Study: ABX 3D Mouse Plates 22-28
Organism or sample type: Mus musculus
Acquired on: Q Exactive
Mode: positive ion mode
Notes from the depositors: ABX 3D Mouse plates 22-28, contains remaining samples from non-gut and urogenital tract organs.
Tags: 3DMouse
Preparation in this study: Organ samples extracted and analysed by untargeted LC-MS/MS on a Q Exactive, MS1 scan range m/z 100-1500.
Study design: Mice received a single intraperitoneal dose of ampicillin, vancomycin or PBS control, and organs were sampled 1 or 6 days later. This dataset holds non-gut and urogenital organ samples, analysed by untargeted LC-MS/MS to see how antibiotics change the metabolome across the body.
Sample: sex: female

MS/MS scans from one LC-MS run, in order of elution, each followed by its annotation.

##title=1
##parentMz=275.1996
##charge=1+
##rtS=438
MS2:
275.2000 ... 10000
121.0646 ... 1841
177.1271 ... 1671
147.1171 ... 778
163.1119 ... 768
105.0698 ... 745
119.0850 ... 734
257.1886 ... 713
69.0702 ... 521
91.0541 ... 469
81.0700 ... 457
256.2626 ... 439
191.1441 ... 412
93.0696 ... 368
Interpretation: Ion formula C18H27O2+; adduct and structure open. Estimated probability 1.00.
Fragment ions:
- 69.0702 C5H9+
- 81.0700 C6H9+
- 91.0541 C7H7+
- 93.0696 C7H9+
- 105.0698 C8H9+
- 119.0850 C9H11+
- 121.0646 C8H9O+
- 147.1171 C11H15+
- 163.1119 C11H15O+
- 177.1271 C12H17O+ loss of C6H10O
- 257.1886 C18H25O+ loss of H2O
- 275.2000 C18H27O2+ (precursor)

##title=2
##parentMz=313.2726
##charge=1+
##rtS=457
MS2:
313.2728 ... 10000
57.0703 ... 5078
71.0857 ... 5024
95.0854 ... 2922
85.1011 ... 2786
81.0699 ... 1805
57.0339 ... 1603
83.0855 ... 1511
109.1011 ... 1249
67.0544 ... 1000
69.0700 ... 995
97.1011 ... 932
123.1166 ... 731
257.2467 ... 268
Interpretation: Ion formula C19H37O3+; adduct and structure open. Class: Glycerolipids. Estimated probability 1.00.
Fragment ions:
- 57.0339 C3H5O+
- 57.0703 C4H9+
- 67.0544 C5H7+
- 69.0700 C5H9+
- 71.0857 C5H11+
- 81.0699 C6H9+
- 83.0855 C6H11+
- 85.1011 C6H13+
- 95.0854 C7H11+
- 97.1011 C7H13+
- 109.1011 C8H13+
- 123.1166 C9H15+
- 257.2467 C16H33O2+ loss of C3H4O
- 313.2728 C19H37O3+ (precursor)

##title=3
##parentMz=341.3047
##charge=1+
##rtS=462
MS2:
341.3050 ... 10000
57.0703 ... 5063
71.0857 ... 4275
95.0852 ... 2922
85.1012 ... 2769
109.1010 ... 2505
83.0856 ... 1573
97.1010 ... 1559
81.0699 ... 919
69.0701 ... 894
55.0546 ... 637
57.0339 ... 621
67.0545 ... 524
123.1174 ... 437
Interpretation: Ion formula C21H41O3+; adduct and structure open. Class: Glycerolipids. Estimated probability 1.00.
Fragment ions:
- 55.0546 C4H7+
- 57.0339 C3H5O+
- 57.0703 C4H9+
- 67.0545 C5H7+
- 69.0701 C5H9+
- 71.0857 C5H11+
- 81.0699 C6H9+
- 83.0856 C6H11+
- 85.1012 C6H13+
- 95.0852 C7H11+
- 97.1010 C7H13+
- 109.1010 C8H13+
- 123.1174 C9H15+
- 341.3050 C21H41O3+ (precursor)

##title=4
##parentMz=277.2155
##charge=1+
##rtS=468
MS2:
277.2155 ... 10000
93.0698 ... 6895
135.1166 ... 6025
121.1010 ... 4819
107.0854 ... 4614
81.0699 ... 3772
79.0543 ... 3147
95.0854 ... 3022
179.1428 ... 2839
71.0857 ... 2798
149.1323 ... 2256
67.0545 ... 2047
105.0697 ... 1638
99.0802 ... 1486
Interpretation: Ion formula C18H29O2+; adduct and structure open. Estimated probability 1.00.
Fragment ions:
- 67.0545 C5H7+
- 71.0857 C5H11+
- 79.0543 C6H7+
- 81.0699 C6H9+
- 93.0698 C7H9+
- 95.0854 C7H11+
- 99.0802 C6H11O+
- 105.0697 C8H9+
- 107.0854 C8H11+
- 121.1010 C9H13+
- 135.1166 C10H15+
- 149.1323 C11H17+
- 179.1428 C12H19O+ loss of C6H10O
- 277.2155 C18H29O2+ (precursor)

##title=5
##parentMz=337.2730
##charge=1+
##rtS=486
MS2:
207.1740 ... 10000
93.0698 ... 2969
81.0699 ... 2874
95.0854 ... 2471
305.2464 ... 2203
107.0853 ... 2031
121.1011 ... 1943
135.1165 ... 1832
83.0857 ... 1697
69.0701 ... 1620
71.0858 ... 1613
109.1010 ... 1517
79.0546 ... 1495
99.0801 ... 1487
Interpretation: Ion formula C21H37O3+; adduct and structure open. Estimated probability 0.99.
Fragment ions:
- 69.0701 C5H9+
- 71.0858 C5H11+
- 79.0546 C6H7+
- 81.0699 C6H9+
- 83.0857 C6H11+
- 93.0698 C7H9+
- 95.0854 C7H11+
- 99.0801 C6H11O+
- 107.0853 C8H11+
- 109.1010 C8H13+
- 121.1011 C9H13+
- 135.1165 C10H15+
- 207.1740 C14H23O+
- 305.2464 C20H33O2+ loss of CH4O

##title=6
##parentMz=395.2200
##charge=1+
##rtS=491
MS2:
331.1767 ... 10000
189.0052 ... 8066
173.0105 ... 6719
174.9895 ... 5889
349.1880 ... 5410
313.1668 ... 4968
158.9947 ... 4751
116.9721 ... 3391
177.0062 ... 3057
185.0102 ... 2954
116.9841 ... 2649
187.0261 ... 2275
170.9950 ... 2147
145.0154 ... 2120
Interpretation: No annotation.

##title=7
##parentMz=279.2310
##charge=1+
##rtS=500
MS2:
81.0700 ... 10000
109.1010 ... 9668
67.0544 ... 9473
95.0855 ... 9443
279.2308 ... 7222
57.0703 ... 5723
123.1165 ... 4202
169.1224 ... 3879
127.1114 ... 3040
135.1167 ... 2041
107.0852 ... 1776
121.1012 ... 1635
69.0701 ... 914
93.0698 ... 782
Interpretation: Ion formula C18H31O2+; adduct and structure open. Class: Fatty Acyls. Estimated probability 1.00.
Fragment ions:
- 57.0703 C4H9+
- 67.0544 C5H7+
- 69.0701 C5H9+
- 81.0700 C6H9+
- 93.0698 C7H9+
- 95.0855 C7H11+
- 107.0852 C8H11+
- 109.1010 C8H13+
- 121.1012 C9H13+
- 123.1165 C9H15+
- 127.1114 C8H15O+
- 135.1167 C10H15+
- 169.1224 C10H17O2+
- 279.2308 C18H31O2+ (precursor)

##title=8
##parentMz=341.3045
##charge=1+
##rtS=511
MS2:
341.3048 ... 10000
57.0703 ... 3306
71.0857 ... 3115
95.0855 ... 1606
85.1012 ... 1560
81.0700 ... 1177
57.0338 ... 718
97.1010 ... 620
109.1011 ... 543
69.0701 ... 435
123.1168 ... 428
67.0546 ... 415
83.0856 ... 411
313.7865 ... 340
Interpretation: Ion formula C21H41O3+; adduct and structure open. Class: Glycerolipids. Estimated probability 1.00.
Fragment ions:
- 57.0338 C3H5O+
- 57.0703 C4H9+
- 67.0546 C5H7+
- 69.0701 C5H9+
- 71.0857 C5H11+
- 81.0700 C6H9+
- 83.0856 C6H11+
- 85.1012 C6H13+
- 95.0855 C7H11+
- 97.1010 C7H13+
- 109.1011 C8H13+
- 123.1168 C9H15+
- 341.3048 C21H41O3+ (precursor)

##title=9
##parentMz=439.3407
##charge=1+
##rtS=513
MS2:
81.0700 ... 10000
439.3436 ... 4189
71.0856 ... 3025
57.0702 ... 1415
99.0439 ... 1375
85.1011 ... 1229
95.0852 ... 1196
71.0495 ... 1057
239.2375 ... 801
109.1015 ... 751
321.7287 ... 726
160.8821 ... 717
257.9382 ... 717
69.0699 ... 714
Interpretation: Formula only (level 4): C26H46O5, [M+H]+.
Fragment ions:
- 57.0702 C4H9+
- 69.0699 C5H9+
- 71.0495 C4H7O+
- 71.0856 C5H11+
- 81.0700 C6H9+
- 85.1011 C6H13+
- 95.0852 C7H11+
- 99.0439 C5H7O2+
- 109.1015 C8H13+
- 239.2375 C16H31O+
- 439.3436 C26H47O5+ (precursor)

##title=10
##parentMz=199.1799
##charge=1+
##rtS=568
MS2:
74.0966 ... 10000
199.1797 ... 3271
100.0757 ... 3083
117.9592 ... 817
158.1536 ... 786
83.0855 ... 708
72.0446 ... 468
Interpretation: Ion C11H23N2O+, likely [M+H]+ of C11H22N2O; structure open. Class: Organic carbonic acids and derivatives. Estimated probability 0.98.
Fragment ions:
- 72.0446 C3H6NO+
- 74.0966 C4H12N+
- 83.0855 C6H11+
- 100.0757 C5H10NO+ loss of C6H13N
- 158.1536 C9H20NO+ loss of C2H3N
- 199.1797 C11H23N2O+ (precursor)
Structure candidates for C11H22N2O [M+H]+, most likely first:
- 3-cyclohexyl-1,1-diethylurea, CCN(CC)C(=O)NC1CCCCC1 35%
- something else 65%
